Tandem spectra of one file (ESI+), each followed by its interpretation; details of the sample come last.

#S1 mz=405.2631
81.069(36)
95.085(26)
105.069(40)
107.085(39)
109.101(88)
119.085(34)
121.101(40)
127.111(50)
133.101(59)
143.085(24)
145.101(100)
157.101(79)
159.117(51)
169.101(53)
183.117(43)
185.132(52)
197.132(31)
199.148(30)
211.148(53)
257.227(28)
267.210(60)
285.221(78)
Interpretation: Likely formula C24H36O5 ([M+H]+, ion C24H37O5+). Confidence 0.81. Elutes at 12.3 min.
Peak formulas, by exact mass: 81.069 C6H9+; 95.085 C7H11+; 105.069 C8H9+; 107.085 C8H11+; 109.101 C8H13+; 119.085 C9H11+; 257.227 C19H29+; 267.210 C20H27+; 285.221 C20H29O+

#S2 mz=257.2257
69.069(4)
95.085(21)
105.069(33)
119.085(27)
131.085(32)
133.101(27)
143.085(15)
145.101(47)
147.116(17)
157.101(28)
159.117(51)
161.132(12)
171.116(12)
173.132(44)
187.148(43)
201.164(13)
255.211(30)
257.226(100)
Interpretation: Composition C19H29+; not identified further. Confidence 0.98. Elutes at 12.4 min.
Peak formulas, by exact mass: 69.069 C5H9+; 95.085 C7H11+; 105.069 C8H9+; 119.085 C9H11+; 161.132 C12H17+; 201.164 C15H21+; 257.226 C19H29+ (precursor)

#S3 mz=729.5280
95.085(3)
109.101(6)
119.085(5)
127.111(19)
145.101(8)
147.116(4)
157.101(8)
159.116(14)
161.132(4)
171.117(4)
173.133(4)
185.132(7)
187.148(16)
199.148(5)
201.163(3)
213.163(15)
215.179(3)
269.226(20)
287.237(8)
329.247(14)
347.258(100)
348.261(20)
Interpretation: Composition C44H73O8+; not identified further. Likely class: Prenol lipids. Confidence 0.93. Elutes at 12.4 min.
Peak formulas, by exact mass: 109.101 C8H13+; 119.085 C9H11+; 161.132 C12H17+; 213.163 C16H21+; 269.226 C20H29+; 287.237 C20H31O+; 329.247 C22H33O2+; 347.258 C22H35O3+

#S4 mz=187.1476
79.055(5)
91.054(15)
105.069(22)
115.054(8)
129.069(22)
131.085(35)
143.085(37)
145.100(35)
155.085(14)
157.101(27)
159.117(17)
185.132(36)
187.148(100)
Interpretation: Composition C14H19+; not identified further. Confidence 0.98. May be an in-source fragment of S2. Elutes at 12.4 min.
Peak formulas, by exact mass: 79.055 C6H7+; 91.054 C7H7+; 105.069 C8H9+; 115.054 C9H7+; 129.069 C10H9+

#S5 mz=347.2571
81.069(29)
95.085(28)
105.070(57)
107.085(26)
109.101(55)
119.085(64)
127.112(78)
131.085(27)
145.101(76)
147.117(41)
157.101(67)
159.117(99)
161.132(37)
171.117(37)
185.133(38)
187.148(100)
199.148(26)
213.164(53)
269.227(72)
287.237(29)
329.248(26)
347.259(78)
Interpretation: Composition C22H35O3+; not identified further. Likely class: Prenol lipids. Confidence 1.00. Co-elutes with S3, which gives this ion as a fragment: possibly formed in the source. Elutes at 12.5 min.
Peak formulas, by exact mass: 81.069 C6H9+; 95.085 C7H11+; 105.070 C8H9+; 107.085 C8H11+; 109.101 C8H13+; 119.085 C9H11+; 161.132 C12H17+; 213.164 C16H21+; 269.227 C20H29+; 287.237 C20H31O+; 329.248 C22H33O2+; 347.259 C22H35O3+ (precursor)

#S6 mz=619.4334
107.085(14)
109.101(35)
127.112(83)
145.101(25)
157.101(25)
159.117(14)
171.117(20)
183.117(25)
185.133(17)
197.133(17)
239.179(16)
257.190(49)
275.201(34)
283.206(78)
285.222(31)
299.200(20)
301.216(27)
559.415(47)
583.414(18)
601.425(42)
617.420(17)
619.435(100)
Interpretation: Composition C40H59O5+; not identified further. Likely class: Prenol lipids. Confidence 1.00. Elutes at 12.5 min.
Peak formulas, by exact mass: 107.085 C8H11+; 109.101 C8H13+; 239.179 C18H23+; 257.190 C18H25O+; 275.201 C18H27O2+; 283.206 C20H27O+; 285.222 C20H29O+; 299.200 C20H27O2+; 301.216 C20H29O2+; 559.415 C38H55O3+; 583.414 C40H55O3+; 601.425 C40H57O4+; 619.435 C40H59O5+ (precursor)

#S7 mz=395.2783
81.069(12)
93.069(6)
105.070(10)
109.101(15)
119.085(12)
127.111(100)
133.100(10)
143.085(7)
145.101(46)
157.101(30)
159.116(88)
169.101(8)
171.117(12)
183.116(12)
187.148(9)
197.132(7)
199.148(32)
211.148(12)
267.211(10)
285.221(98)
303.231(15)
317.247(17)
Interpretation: Best ion formula, uncertain: C23H39O5+. Confidence 0.90. Elutes at 12.5 min.
Peak formulas, by exact mass: 81.069 C6H9+; 93.069 C7H9+; 105.070 C8H9+; 109.101 C8H13+; 119.085 C9H11+; 267.211 C20H27+; 285.221 C20H29O+; 303.231 C20H31O2+; 317.247 C21H33O2+

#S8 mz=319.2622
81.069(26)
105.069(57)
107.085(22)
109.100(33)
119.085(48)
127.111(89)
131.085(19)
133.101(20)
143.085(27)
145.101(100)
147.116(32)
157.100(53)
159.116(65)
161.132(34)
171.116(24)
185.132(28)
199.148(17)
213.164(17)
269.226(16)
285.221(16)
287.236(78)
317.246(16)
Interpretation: Composition C21H35O2+; not identified further. Confidence 1.00. Elutes at 12.6 min.
Peak formulas, by exact mass: 81.069 C6H9+; 105.069 C8H9+; 107.085 C8H11+; 109.100 C8H13+; 119.085 C9H11+; 161.132 C12H17+; 269.226 C20H29+; 285.221 C20H29O+; 287.236 C20H31O+

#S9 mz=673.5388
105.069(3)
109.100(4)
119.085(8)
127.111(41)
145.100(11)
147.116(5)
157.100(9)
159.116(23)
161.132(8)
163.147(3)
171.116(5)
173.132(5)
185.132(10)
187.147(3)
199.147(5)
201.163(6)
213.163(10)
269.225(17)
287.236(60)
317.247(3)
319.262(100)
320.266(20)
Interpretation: Composition C42H73O6+; not identified further. Confidence 0.97. Elutes at 12.7 min.
Peak formulas, by exact mass: 119.085 C9H11+; 161.132 C12H17+; 201.163 C15H21+; 213.163 C16H21+; 269.225 C20H29+; 287.236 C20H31O+; 319.262 C21H35O2+

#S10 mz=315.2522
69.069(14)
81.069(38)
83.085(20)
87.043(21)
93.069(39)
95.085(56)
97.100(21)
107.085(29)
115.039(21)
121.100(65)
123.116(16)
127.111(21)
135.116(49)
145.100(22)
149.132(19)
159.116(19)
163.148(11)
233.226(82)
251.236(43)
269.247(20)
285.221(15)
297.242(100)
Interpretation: Likely formula C18H34O4 ([M+H]+, ion C18H35O4+). Confidence 0.92. Elutes at 12.8 min.
Peak formulas, by exact mass: 69.069 C5H9+; 81.069 C6H9+; 83.085 C6H11+; 87.043 C4H7O2+; 93.069 C7H9+; 95.085 C7H11+; 97.100 C7H13+; 107.085 C8H11+; 115.039 C5H7O3+; 123.116 C9H15+; 135.116 C10H15+; 149.132 C11H17+; 163.148 C12H19+; 233.226 C17H29+; 251.236 C17H31O+; 269.247 C17H33O2+; 297.242 C18H33O3+

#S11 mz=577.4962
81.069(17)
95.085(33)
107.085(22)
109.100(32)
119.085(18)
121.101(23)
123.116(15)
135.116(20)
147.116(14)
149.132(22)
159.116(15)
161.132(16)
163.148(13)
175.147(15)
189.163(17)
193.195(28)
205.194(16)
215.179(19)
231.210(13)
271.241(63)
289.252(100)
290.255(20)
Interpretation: Composition C40H65O2+; not identified further. Confidence 0.99. Elutes at 12.8 min.
Peak formulas, by exact mass: 81.069 C6H9+; 95.085 C7H11+; 107.085 C8H11+; 109.100 C8H13+; 119.085 C9H11+; 123.116 C9H15+; 135.116 C10H15+; 149.132 C11H17+; 161.132 C12H17+; 163.148 C12H19+; 175.147 C13H19+; 189.163 C14H21+; 193.195 C14H25+; 205.194 C15H25+; 215.179 C16H23+; 231.210 C17H27+; 271.241 C20H31+; 289.252 C20H33O+

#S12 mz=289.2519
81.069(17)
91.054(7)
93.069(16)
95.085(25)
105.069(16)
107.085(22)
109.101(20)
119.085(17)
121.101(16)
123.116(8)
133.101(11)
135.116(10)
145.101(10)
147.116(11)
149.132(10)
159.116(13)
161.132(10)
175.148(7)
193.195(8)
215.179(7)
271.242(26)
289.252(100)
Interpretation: Composition C20H33O+; not identified further. Confidence 1.00. Elutes at 12.8 min.
Peak formulas, by exact mass: 81.069 C6H9+; 91.054 C7H7+; 93.069 C7H9+; 95.085 C7H11+; 105.069 C8H9+; 107.085 C8H11+; 109.101 C8H13+; 119.085 C9H11+; 123.116 C9H15+; 135.116 C10H15+; 149.132 C11H17+; 161.132 C12H17+; 175.148 C13H19+; 193.195 C14H25+; 215.179 C16H23+; 271.242 C20H31+; 289.252 C20H33O+ (precursor)

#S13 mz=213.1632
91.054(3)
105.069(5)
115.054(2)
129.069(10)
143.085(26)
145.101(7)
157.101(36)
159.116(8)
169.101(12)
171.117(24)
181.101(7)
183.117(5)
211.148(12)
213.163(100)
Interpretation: Composition C16H21+; not identified further. Confidence 0.99. Elutes at 13.0 min.
Peak formulas, by exact mass: 91.054 C7H7+; 105.069 C8H9+; 115.054 C9H7+; 129.069 C10H9+; 213.163 C16H21+ (precursor)

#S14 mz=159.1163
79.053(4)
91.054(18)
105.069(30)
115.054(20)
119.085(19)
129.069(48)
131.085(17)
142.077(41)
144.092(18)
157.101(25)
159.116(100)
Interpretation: Best ion formula, uncertain: C12H15+. Confidence 0.84. Elutes at 13.0 min.
Peak formulas, by exact mass: 79.053 C6H7+; 91.054 C7H7+; 105.069 C8H9+; 115.054 C9H7+; 119.085 C9H11+; 129.069 C10H9+; 144.092 C11H12+•

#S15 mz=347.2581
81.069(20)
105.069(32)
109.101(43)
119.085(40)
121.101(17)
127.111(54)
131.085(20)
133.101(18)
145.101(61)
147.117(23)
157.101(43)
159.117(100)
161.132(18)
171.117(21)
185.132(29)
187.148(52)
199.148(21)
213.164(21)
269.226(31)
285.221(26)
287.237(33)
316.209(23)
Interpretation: Composition C22H35O3+; not identified further. Likely class: Prenol lipids. Confidence 1.00. Elutes at 13.0 min.
Peak formulas, by exact mass: 81.069 C6H9+; 105.069 C8H9+; 109.101 C8H13+; 119.085 C9H11+; 161.132 C12H17+; 213.164 C16H21+; 269.226 C20H29+; 285.221 C20H29O+; 287.237 C20H31O+

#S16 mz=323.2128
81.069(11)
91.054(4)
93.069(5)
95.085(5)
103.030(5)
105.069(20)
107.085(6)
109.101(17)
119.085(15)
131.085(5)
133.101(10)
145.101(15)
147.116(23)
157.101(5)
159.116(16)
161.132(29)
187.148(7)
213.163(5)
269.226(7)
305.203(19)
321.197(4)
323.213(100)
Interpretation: The ion is best explained as C20H32ClO+. Elutes at 13.1 min.
Peak formulas, by exact mass: 81.069 C6H9+; 91.054 C7H7+; 93.069 C7H9+; 95.085 C7H11+; 103.030 C5H8Cl+; 105.069 C8H9+; 107.085 C8H11+; 109.101 C8H13+; 119.085 C9H11+; 161.132 C12H17+; 269.226 C20H29+; 305.203 C20H30Cl+; 323.213 C20H32ClO+ (precursor)

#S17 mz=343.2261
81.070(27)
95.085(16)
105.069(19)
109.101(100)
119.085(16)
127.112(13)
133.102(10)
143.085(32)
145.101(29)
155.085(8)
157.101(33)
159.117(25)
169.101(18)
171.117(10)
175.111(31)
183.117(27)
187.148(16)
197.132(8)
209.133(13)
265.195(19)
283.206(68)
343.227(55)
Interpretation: Composition C22H31O3+; not identified further. Confidence 1.00. Elutes at 13.2 min.
Peak formulas, by exact mass: 81.070 C6H9+; 95.085 C7H11+; 105.069 C8H9+; 109.101 C8H13+; 119.085 C9H11+; 155.085 C12H11+; 175.111 C12H15O+; 209.133 C16H17+; 265.195 C20H25+; 283.206 C20H27O+; 343.227 C22H31O3+ (precursor)

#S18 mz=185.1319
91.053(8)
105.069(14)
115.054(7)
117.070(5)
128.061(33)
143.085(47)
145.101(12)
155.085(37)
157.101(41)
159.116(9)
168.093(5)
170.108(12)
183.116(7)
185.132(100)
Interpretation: Composition C14H17+; not identified further. Confidence 1.00. Elutes at 13.4 min.
Peak formulas, by exact mass: 91.053 C7H7+; 105.069 C8H9+; 115.054 C9H7+; 117.070 C9H9+; 128.061 C10H8+•; 155.085 C12H11+; 170.108 C13H14+•

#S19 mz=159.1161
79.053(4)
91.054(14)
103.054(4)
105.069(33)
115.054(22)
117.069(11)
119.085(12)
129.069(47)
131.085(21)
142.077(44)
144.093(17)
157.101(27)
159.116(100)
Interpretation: Best ion formula, uncertain: C12H15+. Confidence 0.84. Elutes at 13.5 min.
Peak formulas, by exact mass: 79.053 C6H7+; 91.054 C7H7+; 103.054 C8H7+; 105.069 C8H9+; 115.054 C9H7+; 117.069 C9H9+; 119.085 C9H11+; 129.069 C10H9+; 144.093 C11H12+•

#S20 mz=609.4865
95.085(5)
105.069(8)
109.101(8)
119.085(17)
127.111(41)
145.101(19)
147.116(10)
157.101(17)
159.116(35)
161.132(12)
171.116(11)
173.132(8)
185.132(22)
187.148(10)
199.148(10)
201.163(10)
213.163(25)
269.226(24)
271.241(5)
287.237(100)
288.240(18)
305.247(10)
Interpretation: Composition C40H65O4+; not identified further. Likely class: Prenol lipids. Confidence 0.98. Elutes at 13.5 min.
Peak formulas, by exact mass: 95.085 C7H11+; 105.069 C8H9+; 109.101 C8H13+; 119.085 C9H11+; 161.132 C12H17+; 201.163 C15H21+; 213.163 C16H21+; 269.226 C20H29+; 271.241 C20H31+; 287.237 C20H31O+; 305.247 C20H33O2+

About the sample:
Sample origin: Dictyota pinnatifida
MS platform: impact II
Preparation in this study: Organic extracts (MeOH; BuOH and EtOAc fractions of Dichothrix) analyzed by LC-MS/MS on a Bruker impact II.
Title: Sea Urchin Feeding studies
Keywords: cyanobacteria, algae, sea urchin, molassamide, dictyol B
